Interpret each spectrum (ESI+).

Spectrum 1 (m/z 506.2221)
81.0695		100 (C6H9+)
127.0386		19 (C6H7O3+)
137.1322		16 (C10H17+)
109.0281		15 (C6H5O2+)
95.0853		13 (C7H11+)
161.0591		5 (C10H9O2+)
97.0280		4 (C5H5O2+)
81.0331		4 (C5H5O+)
208.0683		4
105.0177		4
69.0332		4
207.0629		3
87.0072		3
231.1205		3
150.0551		2
131.0491		2
159.0290		2
85.0284		2
Call: Ion C22H36NO12+, likely [M+NH4]+ of C22H32O12; structure open. Confidence 0.97. Observed at 8.1 min.

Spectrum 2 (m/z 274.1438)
131.0490		100 (C9H7O+)
191.0702		15 (C11H11O3+ (loss of C5H9N))
103.0541		12 (C8H7+)
84.0806		5 (C5H10N+)
163.0753		3
110.0599		2
214.1227		2
144.1019		1
Call: Composition C16H20NO3+; not identified further. Confidence 1.00. Observed at 8.2 min.

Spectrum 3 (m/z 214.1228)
131.0490		100 (C9H7O+ (loss of C5H9N))
103.0540		49 (C8H7+)
55.9342		41
128.9506		22
73.9447		14
96.9608		12
82.0285		11 (C4H4NO+)
105.9346		10
67.0540		9 (C5H7+)
72.9369		7
114.9714		7
90.9474		7
84.0805		6 (C5H10N+)
113.9635		6
91.9552		3
71.9291		3
82.0648		2
88.9682		2
Call: Ion C14H16NO+, likely [M+H]+ of C14H15NO; structure open. Class: Cinnamic acids and derivatives. Confidence 0.98. Observed at 8.2 min.
Possible structures for C14H15NO [M+H]+ (probability): 1-(3,4-dihydro-2H-pyridin-1-yl)-3-phenylprop-2-en-1-one, O=C(C=Cc1ccccc1)N1C=CCCC1, p=26%; something else, p=74%

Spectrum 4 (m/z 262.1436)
191.0702		100 (C11H11O3+ (loss of C4H9N))
98.0600		28 (C5H8NO+)
176.0469		26
55.0543		17 (C4H7+)
70.0651		12 (C4H8N+)
148.0520		11 (C9H8O2+•)
135.0804		7 (C9H11O+)
105.0698		4 (C8H9+)
137.0599		2
191.1047		2
55.0179		2 (C3H3O+)
163.0756		2 (C10H11O2+ (loss of C5H9NO))
161.0598		2 (C10H9O2+)
151.0753		2
103.0542		2 (C8H7+)
Call: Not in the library, but it fragments like Piperlotine A (COc1ccc(C=CC(=O)N2CCCC2)cc1) offset by +30.0106 = +CH2O. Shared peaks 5, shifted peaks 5. Ion C15H20NO3+, neutral C15H19NO3. Treat the relationship as a lead only. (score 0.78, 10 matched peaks). Observed at 8.2 min.

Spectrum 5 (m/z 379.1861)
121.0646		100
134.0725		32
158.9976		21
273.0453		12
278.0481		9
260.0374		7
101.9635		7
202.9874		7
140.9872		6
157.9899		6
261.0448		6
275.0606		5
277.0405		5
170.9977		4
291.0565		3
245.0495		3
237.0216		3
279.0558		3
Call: Not annotated. Observed at 8.2 min.

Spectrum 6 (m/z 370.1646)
191.0702		100 (C11H11O3+)
121.0645		43 (C8H9O+)
181.0858		14 (C10H13O3+)
202.0497		13 (C11H8NO3+)
146.0610		11
165.0907		9 (C10H13O2+)
193.0869		7
163.0751		7 (C10H11O2+)
351.0154		6
244.9456		5
128.0659		5
Call: Best ion formula, uncertain: C21H24NO5+. Confidence 0.84. Observed at 8.3 min.

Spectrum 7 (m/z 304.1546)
221.0810		100 (C12H13O4+ (loss of C5H9N))
190.0624		52 (C11H10O3+•)
193.0860		40 (C11H13O3+)
206.0574		19 (C11H10O4+•)
191.0339		14 (C10H7O4+)
110.0600		13 (C6H8NO+)
162.0675		11 (C10H10O2+•)
178.0625		9
189.0547		5 (C11H9O3+)
82.0650		5 (C5H8N+)
147.0441		5 (C9H7O2+)
191.0702		4 (C11H11O3+)
82.0286		4
163.0390		3 (C9H7O3+)
161.0597		3 (C10H9O2+)
67.0541		3
175.0392		3 (C10H7O3+)
177.0548		2 (C10H9O3+)
Call: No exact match. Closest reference: Cinoctramide, COc1cc(C=CC(=O)N2CCCCCCC2)cc(OC)c1OC ([M+H]+ 334.2013), shifted by -30.0470 (-C2H6). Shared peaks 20, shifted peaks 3. Likely C17H21NO4, observed as [M+H]+. Observed at 8.3 min.

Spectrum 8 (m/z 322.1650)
100.0755		100 (C5H10NO+)
181.0860		36 (C10H13O3+)
223.0968		16 (C12H15O4+ (loss of C5H9NO))
190.0625		5
208.0731		4
193.0496		2
179.0706		2
162.0672		2
Call: Composition C17H24NO5+; not identified further. Confidence 1.00. Observed at 8.3 min.

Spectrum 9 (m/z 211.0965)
137.0598		100 (C8H9O2+ (loss of C3H6O2))
55.0541		34 (C4H7+)
95.0854		31 (C7H11+)
67.0540		25 (C5H7+)
81.0697		22 (C6H9+)
91.0539		22 (C7H7+)
95.0491		16 (C6H7O+)
79.0539		11 (C6H7+)
122.0368		11 (C7H6O2+•)
109.1009		10 (C8H13+)
105.0697		9 (C8H9+)
93.0700		8 (C7H9+)
69.0695		7 (C5H9+)
119.0855		7 (C9H11+ (loss of C2H4O4))
119.0490		6 (C8H7O+ (loss of C3H8O3))
133.1017		6 (C10H13+ (loss of CH2O4))
81.0562		6
57.0700		5 (C4H9+)
Call: Ion C11H15O4+, likely [M+H]+ of C11H14O4; structure open. Class: Phenols. Confidence 0.98. Observed at 8.3 min.
Possible structures for C11H14O4 [M+H]+ (probability): COC(=O)CCc1ccc(O)c(OC)c1, p=6%; ethyl 2-(4-hydroxy-3-methoxyphenyl)acetate, CCOC(=O)Cc1ccc(O)c(OC)c1, p=5%; something else, p=89%

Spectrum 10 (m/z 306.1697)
221.0811		100 (C12H13O4+ (loss of C5H11N))
190.0625		25 (C11H10O3+•)
193.0861		20 (C11H13O3+)
206.0575		13 (C11H10O4+•)
86.0964		9 (C5H12N+)
191.0340		6 (C10H7O4+)
162.0676		5
112.0758		5 (C6H10NO+)
178.0627		4
69.0699		3
189.0548		3
191.0703		2
84.0808		1
147.0442		1
163.0390		1
Call: Composition C17H24NO4+; not identified further. Class: Cinnamic acids and derivatives. Confidence 1.00. Observed at 8.3 min.

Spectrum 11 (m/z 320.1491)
221.0812		100 (C12H13O4+ (*C(=O)C=Cc1cc(OC)c(OC)c(OC)c1))
190.0625		49 (C11H10O3+•)
193.0861		37 (C11H13O3+ (*C=Cc1cc(OC)c(OC)c(OC)c1))
206.0575		15 (C11H10O4+•)
162.0675		10 (C10H10O2+•)
191.0339		9
178.0627		8
189.0548		4 (C11H9O3+)
191.0701		4
147.0441		4 (C9H7O2+ coumaroyl acylium)
163.0391		3 (C9H7O3+ caffeoyl acylium)
100.0755		3
161.0597		2 (C10H9O2+)
131.0490		2
163.0752		2
176.0472		2
175.0393		2 (C10H7O3+)
177.0547		2 (C10H9O3+ feruloyl acylium)
Call: Putatively Dihydropiplartine (C17H21NO5, [M+H]+): COc1cc(C=CC(=O)N2CCCCC2=O)cc(OC)c1OC. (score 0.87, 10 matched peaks). Observed at 8.5 min.

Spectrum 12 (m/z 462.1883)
252.0997		100 (C14H15NNaO2+)
233.0788		22 (C11H14NaO4+)
462.1907		11 (precursor)
161.0597		4 (C10H9O2+)
162.0627		3
215.1279		3
266.7206		3
95.0458		3
209.0963		3
Call: Composition C25H29NNaO6+; not identified further. Another ion of the same compound would help confirm this. Confidence 0.97. Observed at 8.7 min.

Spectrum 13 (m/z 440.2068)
161.0595		100 (C10H9O2+)
193.0858		27 (C11H13O3+)
230.1177		14 (C14H16NO2+)
211.0966		5 (C11H15O4+)
133.0647		5 (C9H9O+)
137.0596		5 (C8H9O2+)
165.0910		3
280.1546		2
162.0665		1
209.0809		1
Call: Composition C25H30NO6+; not identified further. Confidence 0.99. Observed at 8.7 min.

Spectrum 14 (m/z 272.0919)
82.0284		100 (C4H4NO+)
149.0596		17 (C9H9O2+)
212.0708		16 (C13H10NO2+ (loss of C2H4O2))
107.0488		9 (C7H7O+)
202.0861		7 (C12H12NO2+ (loss of C3H2O2))
185.0597		4 (C12H9O2+ (loss of C3H5NO2))
184.0755		4 (C12H10NO+ (loss of C3H4O3))
191.0698		2
244.0967		2
161.0592		2
121.0648		2
157.0647		1
Call: Composition C15H14NO4+; not identified further. Confidence 0.96. Observed at 8.7 min.

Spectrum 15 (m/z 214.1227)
131.0490		100 (C9H7O+ (loss of C5H9N))
103.0540		50 (C8H7+)
55.9342		24
84.0805		17 (C5H10N+)
128.9506		13
73.9447		8
110.0598		7 (C6H8NO+)
114.9713		6
105.9345		6
82.0285		6 (C4H4NO+)
82.0649		5 (C5H8N+)
72.9369		4
90.9475		4
113.9635		3
96.9608		3
67.0540		3
146.9613		2
91.9553		2
Call: Ion C14H16NO+, likely [M+H]+ of C14H15NO; structure open. Class: Cinnamic acids and derivatives. Confidence 0.98. Observed at 8.9 min.
Possible structures for C14H15NO [M+H]+ (probability): 1-(3,4-dihydro-2H-pyridin-1-yl)-3-phenylprop-2-en-1-one, O=C(C=Cc1ccccc1)N1C=CCCC1, p=26%; something else, p=74%

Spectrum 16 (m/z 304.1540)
221.0811		100 (C12H13O4+ (loss of C5H9N))
190.0625		42 (C11H10O3+•)
193.0860		32 (C11H13O3+)
206.0575		16 (C11H10O4+•)
191.0339		11 (C10H7O4+)
110.0600		9 (C6H8NO+)
162.0676		8
178.0626		7
189.0548		5 (C11H9O3+)
82.0650		4 (C5H8N+)
191.0703		3 (C11H11O3+)
82.0286		3
147.0441		3 (C9H7O2+)
163.0390		2 (C9H7O3+)
67.0541		2
175.0393		2 (C10H7O3+)
177.0548		2 (C10H9O3+)
161.0598		2 (C10H9O2+)
Call: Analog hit: Cinoctramide | COc1cc(C=CC(=O)N2CCCCCCC2)cc(OC)c1OC | [M+H]+ | delta -30.0470 | -C2H6. 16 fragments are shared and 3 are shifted. That gives C17H21NO4 ([M+H]+). The formula is firmer than the structure. Observed at 9.0 min.

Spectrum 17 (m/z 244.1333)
161.0596		100 (C10H9O2+ (loss of C5H9N))
133.0646		31 (C9H9O+)
110.0598		20 (C6H8NO+)
82.0648		9 (C5H8N+)
82.0284		7
67.0540		5 (C5H7+)
84.0805		1 (C5H10N+)
118.0412		1
105.0696		1 (C8H9+)
56.0493		1
103.0539		1 (C8H7+)
Call: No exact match. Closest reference: Piperlotine A, COc1ccc(C=CC(=O)N2CCCC2)cc1 ([M+H]+ 232.1332), shifted by +12.0000 (+C). 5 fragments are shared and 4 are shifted. Likely C15H17NO2, observed as [M+H]+. The scaffold is a hypothesis. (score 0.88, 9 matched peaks). Observed at 9.0 min.

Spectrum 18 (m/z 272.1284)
147.0439		100 (C9H7O2+)
84.0805		16 (C5H10N+)
110.0597		14 (C6H8NO+)
230.1176		13 (C14H16NO2+ (loss of C2H2O))
201.0545		4 (C12H9O3+ (loss of C4H9N))
135.0440		4
119.0492		3
117.0397		3
82.0648		3
67.0540		2
82.0280		2
Call: Best ion formula, uncertain: C16H18NO3+. Confidence 0.85. Observed at 9.0 min.

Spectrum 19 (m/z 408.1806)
138.0912		100 (C8H12NO+)
161.0596		44 (C10H9O2+)
96.0441		24 (C5H6NO+)
230.1179		22 (C14H16NO2+)
69.0332		17 (C4H5O+)
121.0645		13 (C8H9O+)
243.1016		12 (C15H15O3+)
147.0437		11 (C9H7O2+)
70.0648		10 (C4H8N+)
279.1014		6 (C18H15O3+)
68.0492		5 (C4H6N+)
234.8290		3
Call: Level 4: C24H25NO5 | [M+H]+. Observed at 9.0 min.

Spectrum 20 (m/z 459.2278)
161.0594		100 (C10H9O2+)
299.1758		16 (C18H23N2O2+)
230.1178		12 (C14H16NO2+)
150.0546		7 (C8H8NO2+)
133.0647		6 (C9H9O+)
150.0911		6 (C9H12NO+)
191.0702		3
162.0911		3
200.1071		2
131.0494		1
202.1230		1
Call: Composition C28H31N2O4+; not identified further. Confidence 0.91. Observed at 9.0 min.
Possible structures for C14H15NO2 [2M+H]+ (probability): COc1ccc(C=CC(=O)N2C=CCC2)cc1 (in silico), p=15%; 3-(4-methoxyphenyl)-N-methyl-N-prop-2-ynylprop-2-enamide, C#CCN(C)C(=O)C=Cc1ccc(OC)cc1, p=6%; something else, p=79%

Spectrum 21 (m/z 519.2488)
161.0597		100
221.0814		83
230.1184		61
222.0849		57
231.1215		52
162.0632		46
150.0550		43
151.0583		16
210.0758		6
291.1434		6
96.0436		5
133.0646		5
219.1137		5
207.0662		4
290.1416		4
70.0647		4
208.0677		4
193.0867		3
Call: Unassigned. Observed at 9.0 min.

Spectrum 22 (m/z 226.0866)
183.0677		100 (C12H9NO+•)
198.0910		48 (C13H12NO+ (loss of CO))
211.0627		32 (C13H9NO2+•)
146.0722		28 (C10H10O+•)
155.0725		28 (C11H9N+•)
226.0865		27 (precursor)
171.0801		21 (C12H11O+ (loss of C2HNO))
117.9794		20
167.0725		19 (C12H9N+•)
98.9610		19
99.9687		16
116.9716		15
53.9387		8
121.0645		8 (C8H9O+)
154.0646		7 (C11H8N+ (loss of C3H4O2))
114.9558		7
166.0647		6 (C12H8N+ (loss of C2H4O2))
115.9637		6
Call: Ion C14H12NO2+, likely [M+H]+ of C14H11NO2; structure open. Confidence 0.82. Observed at 9.1 min.

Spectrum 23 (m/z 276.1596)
191.0702		100 (C11H11O3+ (loss of C5H11N))
176.0469		18 (C10H8O3+•)
112.0756		16 (C6H10NO+)
69.0698		13 (C5H9+)
84.0807		6 (C5H10N+)
148.0519		6
135.0804		5 (C9H11O+)
105.0698		2
205.0497		2
86.0599		2
114.0549		2
151.0754		2
163.0753		1
121.0647		1
137.0597		1
70.0651		1
Call: Ion C16H22NO3+, likely [M+H]+ of C16H21NO3; structure open. Class: Cinnamic acids and derivatives. Confidence 0.93. Observed at 9.2 min.

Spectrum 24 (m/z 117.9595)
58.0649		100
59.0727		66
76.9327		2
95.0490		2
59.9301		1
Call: Unknown. Observed at 9.2 min.

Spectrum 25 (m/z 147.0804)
91.0540		100 (C7H7+ (loss of C3H4O))
115.0541		24 (C9H7+ (loss of CH4O))
107.0489		17 (C7H7O+ (loss of C3H4))
64.9270		15
132.0569		11 (C9H8O+•)
117.0698		11 (C9H9+ (loss of CH2O))
147.0803		9 (precursor)
104.0618		8
79.0540		6 (C6H7+ (loss of C4H4O))
119.0854		5 (C9H11+ (loss of CO))
116.0618		4
131.0490		4 (C9H7O+ (loss of CH4))
103.0540		3
95.0489		2
105.9536		2
135.0802		2
78.0461		2
128.0618		2
Call: Composition C10H11O+; not identified further. Confidence 0.99. Observed at 9.3 min.

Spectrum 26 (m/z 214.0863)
82.0285		100 (C4H4NO+)
55.9343		12
133.0648		11 (C9H9O+ (loss of C4H3NO))
168.0809		7 (C12H10N+ (loss of CH2O2))
196.0760		7 (C13H10NO+ (loss of H2O))
55.0177		7 (C3H3O+)
128.9507		6
73.9447		4
169.0650		4
141.0699		3
114.9714		3
105.9346		3
186.0916		2
72.9369		2
90.9475		2
113.9636		2
80.0129		2
96.9609		2
Call: Best ion formula, uncertain: C13H12NO2+. Confidence 0.88. Observed at 9.3 min.

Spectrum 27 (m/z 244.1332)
161.0596		100 (C10H9O2+ (loss of C5H9N))
133.0646		27 (C9H9O+)
110.0598		16 (C6H8NO+)
82.0648		7 (C5H8N+)
82.0284		6
67.0539		3 (C5H7+)
244.1336		2 (precursor)
84.0805		1 (C5H10N+)
118.0412		1
56.0492		1
Call: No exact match. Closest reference: Piperlotine A, COc1ccc(C=CC(=O)N2CCCC2)cc1 ([M+H]+ 232.1332), shifted by +12.0000 (+C). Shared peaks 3, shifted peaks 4. Ion C15H18NO2+, neutral C15H17NO2. Treat the relationship as a lead only. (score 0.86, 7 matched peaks). Observed at 9.4 min.

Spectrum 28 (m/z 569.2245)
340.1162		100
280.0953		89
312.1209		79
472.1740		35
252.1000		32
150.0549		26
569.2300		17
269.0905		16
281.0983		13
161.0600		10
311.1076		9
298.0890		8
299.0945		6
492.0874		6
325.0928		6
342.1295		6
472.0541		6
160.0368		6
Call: Unassigned. Observed at 9.4 min.

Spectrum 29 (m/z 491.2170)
161.0597		100 (C10H9O2+)
121.0647		56 (C8H9O+)
242.0814		38 (C14H12NO3+)
70.0650		30 (C4H8N+)
311.1394		17 (C18H19N2O3+)
150.0550		9 (C8H8NO2+)
214.0864		9 (C13H12NO2+)
124.0392		8 (C6H6NO2+)
252.1022		8 (C16H14NO2+)
151.0582		5
216.1019		5 (C13H14NO2+)
193.0972		5 (C10H13N2O2+)
133.0648		4
220.1161		3
282.1136		3
219.1129		3
163.0752		2
293.1289		2
Call: Composition C28H31N2O6+; not identified further. Confidence 0.95. Observed at 9.5 min.

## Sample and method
Source: Piper
Instrument: Orbitrap ID-X
Study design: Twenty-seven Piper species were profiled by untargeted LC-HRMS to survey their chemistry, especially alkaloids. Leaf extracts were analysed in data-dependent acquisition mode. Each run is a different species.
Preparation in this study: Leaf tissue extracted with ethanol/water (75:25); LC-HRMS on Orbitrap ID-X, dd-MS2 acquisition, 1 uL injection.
Material: leaf
Extract: ethanol/water 75:25
Method: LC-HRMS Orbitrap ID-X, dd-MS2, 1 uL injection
Project: Piper Plants LC-HRMS Screening
